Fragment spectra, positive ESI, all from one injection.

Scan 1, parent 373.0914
(103.0546 45) [C8H7+]
(123.0444 42) [C7H7O2+]
(130.0417 131) [C9H6O+•]
(131.0495 455) [C9H7O+]
(132.0570 66)
(147.0440 176) [C9H7O2+]
(148.0524 171) [C9H8O2+•]
(149.0604 52) [C9H9O2+]
(150.0679 98)
(161.0602 140) [C10H9O2+]
(162.0679 1000) [C10H10O2+•]
(163.0756 216) [C10H11O2+]
(165.0182 209) [C8H5O4+]
(187.0393 83)
(193.0135 585) [C9H5O5+]
(195.0294 55) [C9H7O5+]
(207.0294 137) [C10H7O5+]
(209.0447 187) [C10H9O5+]
(323.0556 656) [C18H11O6+]
(343.0803 91) [C18H15O7+]
(355.0823 248) [C19H15O7+]
(373.0921 198) [C19H17O8+ (precursor)]
-> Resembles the [M+H]+ spectrum of Cleomiscosin A (COc1cc(C2Oc3c(OC)cc4ccc(=O)oc4c3OC2CO)ccc1O, m/z 387.1074); the precursor differs by -CH2. That gives C19H16O8 ([M+H]+). Reads as one CH2 fewer (demethylated form or lower homolog). The link is tentative. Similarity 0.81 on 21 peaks. Observed at 2.7 min.

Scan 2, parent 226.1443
(76.0397 253) [C2H6NO2+]
(81.0702 115) [C6H9+]
(107.0858 42) [C8H11+]
(109.1014 1000) [C8H13+]
(112.0762 41) [C6H10NO+]
(123.1170 358) [C9H15+]
(124.0761 49) [C7H10NO+]
(133.1013 61) [C10H13+]
(143.9970 46)
(151.1120 134) [C10H15O+]
(158.0816 81) [C7H12NO3+]
(170.0817 75) [C8H12NO3+]
(180.1385 174) [C11H18NO+]
(208.1344 41) [C12H18NO2+]
(226.1442 245) [C12H20NO3+ (precursor)]
-> Likely formula C12H19NO3 ([M+H]+, ion C12H20NO3+). Confidence 0.75. Observed at 2.3 min.

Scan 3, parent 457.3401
(86.0967 1000) [C5H12N+]
(132.1020 47) [C6H14NO2+]
(185.1651 575) [C10H21N2O+]
(199.1807 111) [C11H23N2O+]
(213.1601 414) [C11H21N2O2+]
(227.1756 85) [C12H23N2O2+]
(231.1705 59) [C11H23N2O3+]
(245.1864 438) [C12H25N2O3+]
(326.2438 80) [C17H32N3O3+]
-> Likely formula C23H44N4O5 ([M+H]+, ion C23H45N4O5+). Confidence 0.98. Observed at 2.5 min.

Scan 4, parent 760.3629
(84.0446 487) [C4H6NO+]
(88.0395 130) [C3H6NO2+]
(101.0711 938) [C4H9N2O+]
(130.0655 118) [C9H8N+]
(159.0918 310) [C10H11N2+]
(183.1495 142) [C10H19N2O+]
(202.0825 133) [C7H12N3O4+]
(211.1443 130) [C11H19N2O2+]
(230.0775 425) [C8H12N3O5+]
(241.1331 127) [C15H17N2O+]
(247.1041 118) [C8H15N4O5+]
(258.1597 251) [C15H20N3O+]
(279.1344 118)
(282.0726 125)
(286.1552 131) [C16H20N3O2+]
(323.0994 180)
(324.0822 149)
(340.1263 126)
(341.1107 243)
(358.1365 1000)
(544.2159 619)
(643.2822 209) [C29H39N8O9+]
-> Likely formula C34H49N9O11 ([M+H]+, ion C34H50N9O11+). Confidence 0.94. Observed at 2.3 min.
Candidates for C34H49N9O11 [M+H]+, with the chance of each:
CC(C)C(NC(=O)C(NC(=O)C(Cc1c[nH]c2ccccc12)NC(=O)C(CCC(N)=O)NC(=O)C(CC(=O)O)NC(=O)C(N)CC(N)=O)C(C)C)C(=O)O (in silico) 0.20
something else 0.80

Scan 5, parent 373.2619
(86.0967 319) [C5H12N+]
(100.0758 54) [C5H10NO+]
(144.0811 1000) [C10H10N+]
(161.1076 282) [C10H13N2+]
(196.1340 71) [C11H18NO2+]
(207.0298 65)
(213.1604 219) [C11H21N2O2+]
(232.0951 48)
(234.0762 60)
(236.0918 50)
(274.1914 619) [C16H24N3O+]
(343.0837 55)
(356.2342 83) [C21H30N3O2+]
(373.2612 364) [C21H33N4O2+ (precursor)]
-> Likely formula C21H32N4O2 ([M+H]+, ion C21H33N4O2+). Confidence 0.94. Observed at 2.7 min.

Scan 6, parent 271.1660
(112.0759 1000) [C6H10NO+]
(116.0708 176) [C5H10NO2+]
(140.0708 636) [C7H10NO2+]
-> Likely formula C13H22N2O4 ([M+H]+, ion C13H23N2O4+). Confidence 0.95. Observed at 2.3 min.

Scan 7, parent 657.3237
(86.0967 20) [C5H12N+]
(231.0745 10) [C10H12N2NaO3+]
(235.1064 14) [C10H16N2NaO3+]
(249.0852 10)
(274.1525 28)
(316.1638 17) [C15H23N3NaO3+]
(336.1533 19)
(344.1587 10)
(351.1543 14)
(362.1700 23)
(387.2355 11)
(441.2138 10)
(459.2220 97)
(510.2694 14)
(556.2754 227)
(595.3234 124) [C29H44N6NaO6+]
(613.2968 27)
(639.3159 44)
(657.3231 1000) [C30H46N6NaO9+ (precursor)]
-> Likely formula C30H46N6O9 ([M+Na]+, ion C30H46N6NaO9+). Confidence 0.99. Observed at 2.2 min.
Candidates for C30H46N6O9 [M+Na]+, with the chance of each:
CC(C)CC(NC(=O)C1CCCN1C(=O)C1CCC(=O)N1)C(=O)N1CCCC1C(=O)N1CCCC1C(=O)NC(C(=O)O)C(C)O (in silico) 0.13
CCC(C)C(NC(=O)C1CCCN1C(=O)C1CCC(=O)N1)C(=O)N1CCCC1C(=O)N1CCCC1C(=O)NC(C(=O)O)C(C)O (in silico) 0.07
something else 0.80

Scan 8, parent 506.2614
(85.0398 57) [C3H5N2O+]
(86.0967 176) [C5H12N+]
(115.0503 437) [C4H7N2O2+]
(130.0654 543) [C9H8N+]
(132.0809 544) [C9H10N+]
(132.1020 221) [C6H14NO2+]
(159.0918 253) [C10H11N2+]
(187.0869 838) [C11H11N2O+]
(187.1441 180) [C9H19N2O2+]
(215.1394 649) [C10H19N2O3+]
(229.0975 87) [C13H13N2O2+]
(233.1499 950) [C10H21N2O4+]
(246.1243 1000) [C13H16N3O2+]
(258.1091 122) [C10H16N3O5+]
(272.1622 61)
(274.1186 904) [C14H16N3O3+]
(359.1930 252) [C15H27N4O6+]
(375.1674 197) [C18H23N4O5+]
(384.1894 58) [C16H26N5O6+]
(445.9581 56)
(488.2495 199) [C24H34N5O6+]
-> Likely formula C24H35N5O7 ([M+H]+, ion C24H36N5O7+). Confidence 1.00. Observed at 2.4 min.
Candidates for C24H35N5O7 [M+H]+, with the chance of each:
CC(C)CC(NC(=O)C(NC(=O)C(Cc1c[nH]c2ccccc12)NC(=O)C(N)CO)C(C)O)C(=O)O (in silico) 0.13
CCC(C)C(NC(=O)C(NC(=O)C(Cc1c[nH]c2ccccc12)NC(=O)C(N)CO)C(C)O)C(=O)O (in silico) 0.08
something else 0.79

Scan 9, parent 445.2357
(137.0600 371) [C8H9O2+]
(179.0703 154) [C10H11O3+]
(232.0981 43) [C13H14NO3+]
(249.1605 64) [C14H21N2O2+]
(250.1443 1000) [C14H20NO3+]
(267.1707 708) [C14H23N2O3+]
(320.1134 147) [C16H18NO6+]
(445.2361 297) [C24H33N2O6+ (precursor)]
-> Likely formula C24H32N2O6 ([M+H]+, ion C24H33N2O6+). Confidence 0.99. Observed at 2.7 min.
Candidates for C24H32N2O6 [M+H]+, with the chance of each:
JBIR-94, COc1cc(CCC(=O)NCCCCNC(=O)CCc2ccc(O)c(OC)c2)ccc1O 0.50
COc1ccc(CCC(=O)NCCCCNC(=O)CCc2ccc(OC)c(O)c2)cc1O (in silico) 0.05
something else 0.45

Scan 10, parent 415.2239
(107.0492 243) [C7H7O+]
(137.0600 410) [C8H9O2+]
(149.0602 106) [C9H9O2+]
(179.0702 113) [C10H11O3+]
(219.1505 44) [C13H19N2O+]
(220.1337 1000) [C13H18NO2+]
(237.1604 716) [C13H21N2O2+]
(249.1620 55)
(250.1442 811) [C14H20NO3+]
(267.1710 601) [C14H23N2O3+]
(415.2232 582) [C23H31N2O5+ (precursor)]
-> Likely formula C23H30N2O5 ([M+H]+, ion C23H31N2O5+). Likely class: Phenols. Confidence 1.00. Observed at 2.6 min.
Candidates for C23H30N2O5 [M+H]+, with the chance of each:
COc1cc(CCC(=O)NCCCCNC(=O)CCc2ccc(O)cc2)ccc1O (in silico) 0.20
something else 0.80

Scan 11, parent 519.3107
(81.0702 46) [C6H9+]
(95.0856 49) [C7H11+]
(126.0221 894) [C2H8NO3S+]
(145.1010 55) [C11H13+]
(147.1171 49) [C11H15+]
(159.1174 99) [C12H15+]
(161.1328 87) [C12H17+]
(173.1327 45) [C13H17+]
(199.1482 49) [C15H19+]
(263.1803 48)
(279.2116 44)
(281.2262 177) [C21H29+]
(295.2421 71) [C22H31+]
(299.2370 61)
(305.2263 158)
(323.2373 415)
(341.2478 168) [C23H33O2+]
(448.2524 309) [C25H38NO4S+]
(466.2629 1000) [C25H40NO5S+]
(484.2738 86) [C25H42NO6S+]
-> Likely formula C25H43NO7S ([M+NH4]+, ion C25H47N2O7S+). Likely class: Steroids and steroid derivatives. Confidence 0.96. Observed at 2.5 min.
Candidates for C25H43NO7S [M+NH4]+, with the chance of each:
CC(CC(=O)NCCS(=O)(=O)O)C1CCC2C3C(O)CC4CC(O)CCC4(C)C3CC(O)C12C 0.16
CC(CC(=O)NCCS(=O)(=O)O)C1CCC2C3C(O)C(O)C4CC(O)CCC4(C)C3CCC12C (in silico) 0.12
CC12CCC(O)CC1CC(O)C1C2CC(O)C2(C)C(CCCC(=O)NCCS(=O)(=O)O)CCC12 0.04
something else 0.68

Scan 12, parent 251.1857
(117.0912 1000) [C6H13O2+]
(135.1018 51) [C6H15O3+]
(175.1330 179) [C9H19O3+]
(191.1048 66)
(251.1861 269) [C12H27O5+ (precursor)]
-> Likely formula C12H26O5 ([M+H]+, ion C12H27O5+). Confidence 0.99. Observed at 2.4 min.
Candidates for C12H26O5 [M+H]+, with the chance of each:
CC(O)COCC(C)OC(C)COCC(C)O 0.29
Tetrapropylene glycol, CC(O)COC(C)COC(C)COC(C)CO 0.18
CC(O)COC(C)COCC(C)OCC(C)O 0.17
1-[2-[2-(2-hydroxypropoxy)propoxy]propoxy]propan-2-ol, CC(O)COCC(C)OCC(C)OCC(C)O 0.09
3-[3-[3-(3-hydroxypropoxy)propoxy]propoxy]propan-1-ol, OCCCOCCCOCCCOCCCO 0.09
something else 0.18

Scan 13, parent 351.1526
(116.0703 40) [C5H10NO2+]
(123.0553 30) [C6H7N2O+]
(138.0528 148) [C5H9NNaO2+]
(140.0682 58) [C5H11NNaO2+]
(218.1180 94) [C13H16NO2+]
(234.0734 28) [C10H13NNaO4+]
(237.0840 31) [C9H14N2NaO4+]
(237.1214 598) [C10H18N2NaO3+]
(238.0875 28)
(246.1124 53) [C14H16NO3+]
(252.0848 622) [C10H15NNaO5+]
(333.1428 47) [C15H22N2NaO5+]
(351.1524 1000) [C15H24N2NaO6+ (precursor)]
-> Likely formula C15H24N2O6 ([M+Na]+, ion C15H24N2NaO6+). Confidence 0.98. Observed at 2.2 min.

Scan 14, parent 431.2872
(86.0967 177) [C5H12N+]
(87.0555 51) [C3H7N2O+]
(120.0811 62) [C8H10N+]
(141.1024 51) [C7H13N2O+]
(169.0973 72) [C8H13N2O2+]
(173.1288 1000) [C8H17N2O2+]
(201.1236 763) [C9H17N2O3+]
(231.1707 460) [C11H23N2O3+]
(255.1707 81) [C13H23N2O3+]
(300.1923 170) [C14H26N3O4+]
-> Likely formula C20H38N4O6 ([M+H]+, ion C20H39N4O6+). Confidence 0.97. Observed at 2.3 min.
Candidates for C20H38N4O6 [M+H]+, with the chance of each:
CC(C)CC(NC(=O)C(NC(=O)C(NC(=O)C(N)C(C)O)C(C)C)C(C)C)C(=O)O (in silico) 0.08
CCC(C)C(NC(=O)C(NC(=O)C(NC(=O)C(N)C(C)O)C(C)C)C(C)C)C(=O)O (in silico) 0.06
something else 0.86

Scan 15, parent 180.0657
(94.0653 1000) [C6H8N+]
(105.0337 66)
(120.0446 41) [C7H6NO+]
(136.0761 201) [C8H10NO+]
(138.0551 151) [C7H8NO2+]
(162.0554 146) [C9H8NO2+]
(180.0662 614) [C9H10NO3+ (precursor)]
-> Level 2: 4-Acetamidobenzoic acid | C9H9NO3 | [M+H]+ | CC(=O)Nc1ccc(C(=O)O)cc1. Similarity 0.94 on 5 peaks. Observed at 2.2 min.

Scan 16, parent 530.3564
(86.0966 804) [C5H12N+]
(101.0709 73) [C4H9N2O+]
(116.0709 42) [C5H10NO2+]
(126.0224 66)
(142.1227 42) [C8H16NO+]
(143.1181 68) [C7H15N2O+]
(187.1445 1000) [C9H19N2O2+]
(199.1810 215) [C11H23N2O+]
(203.1395 153) [C9H19N2O3+]
(213.1233 61) [C10H17N2O3+]
(215.1395 911) [C10H19N2O3+]
(227.1759 297) [C12H23N2O2+]
(283.2013 47) [C15H27N2O3+]
(316.2218 62)
(320.1211 90) [C10H18N5O7+]
(328.2238 419) [C16H30N3O4+]
(333.2237 50)
(387.2001 96)
(417.1755 48)
(433.2053 122)
(441.3055 54)
-> Likely formula C25H47N5O7 ([M+H]+, ion C25H48N5O7+). Confidence 0.97. Observed at 2.3 min.

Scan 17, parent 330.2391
(86.0966 383) [C5H12N+]
(132.1021 54) [C6H14NO2+]
(171.1495 1000) [C9H19N2O+]
(181.1343 107) [C10H17N2O+]
(185.1653 353) [C10H21N2O+]
(199.1443 441) [C10H19N2O2+]
(213.1602 169) [C11H21N2O2+]
(217.1544 49) [C10H21N2O3+]
(231.1713 126) [C11H23N2O3+]
(248.1288 73)
(330.2368 66) [C16H32N3O4+ (precursor)]
-> Likely formula C16H31N3O4 ([M+H]+, ion C16H32N3O4+). Confidence 0.98. Observed at 2.2 min.
Candidates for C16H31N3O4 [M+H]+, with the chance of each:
Val-Val-Ile, CCC(C)C(NC(=O)C(NC(=O)C(N)C(C)C)C(C)C)C(=O)O 0.25
Val-Val-Leu, CC(C)CC(NC(=O)C(NC(=O)C(N)C(C)C)C(C)C)C(=O)O 0.16
something else 0.59

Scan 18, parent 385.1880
(81.0448 71) [C4H5N2+]
(116.0705 67) [C5H10NO2+]
(120.0805 46) [C8H10N+]
(123.0554 1000) [C6H7N2O+]
(220.1084 44) [C11H14N3O2+]
(263.1394 984) [C14H19N2O3+]
(385.1881 576) [C20H25N4O4+ (precursor)]
-> Likely formula C20H24N4O4 ([M+H]+, ion C20H25N4O4+). Likely class: Carboxylic acids and derivatives. Confidence 0.98. Observed at 2.2 min.
Candidates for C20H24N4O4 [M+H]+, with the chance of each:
O=C(O)C(Cc1ccccc1)NC(=O)C1CCCN1C(=O)CCc1cnc[nH]1 (in silico) 0.16
something else 0.84

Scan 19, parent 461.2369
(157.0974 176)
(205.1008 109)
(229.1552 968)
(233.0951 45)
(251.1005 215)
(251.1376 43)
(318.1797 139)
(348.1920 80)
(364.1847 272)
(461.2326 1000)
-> Not annotated. Observed at 2.3 min.

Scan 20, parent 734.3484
(86.0967 60) [C5H12N+]
(130.0653 113) [C9H8N+]
(132.0809 59) [C9H10N+]
(159.0920 1000) [C10H11N2+]
(170.0610 76) [C11H8NO+]
(172.0718 65) [C6H10N3O3+]
(184.0720 51) [C7H10N3O3+]
(187.0868 146) [C11H11N2O+]
(215.1387 83) [C10H19N2O3+]
(216.0981 94) [C8H14N3O4+]
(233.1489 98)
(244.1090 137) [C13H14N3O2+]
(273.1202 93)
(329.1833 68)
(331.1401 63)
(386.2036 95)
(388.1629 120)
(586.2244 91)
(603.2516 63) [C26H35N8O9+]
(716.3315 91)
(717.3226 56) [C32H45N8O11+]
(734.3473 80) [C32H48N9O11+ (precursor)]
-> Likely formula C32H47N9O11 ([M+H]+, ion C32H48N9O11+). Likely class: Polypeptides. Confidence 0.98. Observed at 2.2 min.

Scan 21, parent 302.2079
(75.0558 59) [C2H7N2O+]
(86.0967 1000) [C5H12N+]
(116.0707 53) [C5H10NO2+]
(132.1022 206) [C6H14NO2+]
(143.1181 786) [C7H15N2O+]
(159.0920 139) [C10H11N2+]
(171.1131 300) [C8H15N2O2+]
(189.1239 180) [C8H17N2O3+]
(285.1231 101)
-> Likely formula C14H27N3O4 ([M+H]+, ion C14H28N3O4+). Confidence 0.99. Observed at 2.2 min.
Candidates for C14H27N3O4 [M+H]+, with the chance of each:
CC(C)CC(N)C(=O)NCC(=O)NC(CC(C)C)C(=O)O 0.13
Leu-Gly-Ile, CCC(C)C(NC(=O)CNC(=O)C(N)CC(C)C)C(=O)O 0.08
Ile-Gly-Leu, CCC(C)C(N)C(=O)NCC(=O)NC(CC(C)C)C(=O)O 0.07
Ile-Gly-Ile, CCC(C)C(N)C(=O)NCC(=O)NC(C(=O)O)C(C)CC 0.05
something else 0.67

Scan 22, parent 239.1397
(76.0396 849) [C2H6NO2+]
(81.0705 146) [C6H9+]
(83.9368 168)
(89.0596 203)
(91.0544 609) [C7H7+]
(98.0602 1000) [C5H8NO+]
(112.9357 137)
(119.0851 213) [C9H11+]
(126.0550 422) [C6H8NO2+]
(137.0607 206) [C8H9O2+]
(175.1483 169)
(179.0699 309) [C10H11O3+]
(193.9987 153)
(194.0814 606) [C10H12NO3+]
(221.1646 180)
-> Ion formula C12H19N2O3+; adduct and structure open. Another ion of the same compound would help confirm this. Confidence 0.94. Observed at 2.2 min.

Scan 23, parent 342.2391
(86.0966 174) [C5H12N+]
(183.1494 161) [C10H19N2O+]
(211.1440 131) [C11H19N2O2+]
(212.0917 54)
(229.1551 1000) [C11H21N2O3+]
(342.2387 147) [C17H32N3O4+ (precursor)]
-> Formula C17H31N3O4, ion [M+H]+. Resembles diprotin A (CCC(C)C(N)C(=O)N1CCCC1C(=O)NC(C(=O)O)C(C)CC) but not peak for peak; possibly an isomer. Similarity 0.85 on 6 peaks. Observed at 2.2 min.

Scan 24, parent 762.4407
(84.0446 214) [C4H6NO+]
(86.0966 906) [C5H12N+]
(101.0710 165) [C4H9N2O+]
(102.0550 97) [C4H8NO2+]
(120.0808 677) [C8H10N+]
(129.0661 181) [C5H9N2O2+]
(132.1024 96) [C6H14NO2+]
(197.1285 243) [C10H17N2O2+]
(215.1396 156) [C10H19N2O3+]
(233.1654 1000) [C14H21N2O+]
(240.0983 255) [C10H14N3O4+]
(242.1503 504) [C11H20N3O3+]
(243.1344 654) [C11H19N2O4+]
(258.1089 109) [C10H16N3O5+]
(260.1607 280) [C11H22N3O4+]
(261.1603 794) [C15H21N2O2+]
(354.1654 78)
(371.1923 265)
(374.2438 165) [C21H32N3O3+]
(389.2046 66) [C16H29N4O7+]
(503.2877 123)
(631.3472 68)
-> Likely formula C37H59N7O10 ([M+H]+, ion C37H60N7O10+). Confidence 0.96. Observed at 2.6 min.

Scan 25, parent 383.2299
(84.0811 41) [C5H10N+]
(86.0966 390) [C5H12N+]
(116.0707 256) [C5H10NO2+]
(120.0813 46) [C8H10N+]
(127.0868 685) [C6H11N2O+]
(132.0815 50) [C9H10N+]
(155.0817 1000) [C7H11N2O2+]
(173.0928 47) [C7H13N2O3+]
(207.1004 89)
(240.1711 176) [C12H22N3O2+]
(268.1661 273) [C13H22N3O3+]
-> Likely formula C18H30N4O5 ([M+H]+, ion C18H31N4O5+). Likely class: Polypeptides. Confidence 0.96. Observed at 2.2 min.
Candidates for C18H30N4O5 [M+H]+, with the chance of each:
CCC(C)C(NC(=O)C1CCCN1C(=O)CN)C(=O)N1CCCC1C(=O)O 0.18
CC(C)CC(NC(=O)C1CCCN1C(=O)CN)C(=O)N1CCCC1C(=O)O (in silico) 0.08
something else 0.74

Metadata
Organism: Mus musculus
Acquired on: Q Exactive
Material: feces
Study: IHCair BSH mouse fecal QE
